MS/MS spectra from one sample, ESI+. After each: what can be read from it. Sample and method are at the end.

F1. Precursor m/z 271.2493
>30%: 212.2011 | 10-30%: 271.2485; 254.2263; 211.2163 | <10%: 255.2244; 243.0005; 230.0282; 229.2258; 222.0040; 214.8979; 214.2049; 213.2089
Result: Likely formula C14H30N4O ([M+H]+, ion C14H31N4O+). Retention 253 s.
Peak formulas, by exact mass: 271.2485 C14H31N4O+ precursor; 212.2011 C13H26NO+; 211.2163 C13H27N2+

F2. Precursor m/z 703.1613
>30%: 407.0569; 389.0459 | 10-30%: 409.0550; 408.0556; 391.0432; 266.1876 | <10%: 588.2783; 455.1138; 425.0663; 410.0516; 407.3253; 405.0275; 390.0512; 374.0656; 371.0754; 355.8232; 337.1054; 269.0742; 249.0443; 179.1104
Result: Formula only (level 4): ion C28H32FN2O18+; adduct uncertain. Retention 363 s.
Peak formulas, by exact mass: 410.0516 C17H13FNO10+; 391.0432 C13H12FN2O11+

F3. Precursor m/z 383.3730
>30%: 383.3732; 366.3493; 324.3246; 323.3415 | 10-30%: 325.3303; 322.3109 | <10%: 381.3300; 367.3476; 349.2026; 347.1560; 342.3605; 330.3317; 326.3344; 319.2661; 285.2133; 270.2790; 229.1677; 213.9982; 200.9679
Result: Likely formula C22H46N4O ([M+H]+, ion C22H47N4O+). Class: Fatty Acyls. Retention 415 s.
Peak formulas, by exact mass: 383.3732 C22H47N4O+ precursor; 366.3493 C22H44N3O+; 323.3415 C21H43N2+; 322.3109 C21H40NO+
Candidates for C22H46N4O [M+H]+, with the chance of each: CCCCCCCCCCCCCCCCC(=O)NCCCCNC(=N)N (in silico) (0.19); none of these (0.81)

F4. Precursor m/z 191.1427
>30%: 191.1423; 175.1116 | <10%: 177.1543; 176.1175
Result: The ion is C13H19O+. Retention 447 s.
Peak formulas, by exact mass: 191.1423 C13H19O+ precursor; 175.1116 C12H15O+

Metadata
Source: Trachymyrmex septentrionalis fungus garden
Mass spectrometer: maXis
Run details: method: C18 reversed phase, ESI, maXis Q-TOF; extract: dichloromethane/methanol; material: fungus garden
Data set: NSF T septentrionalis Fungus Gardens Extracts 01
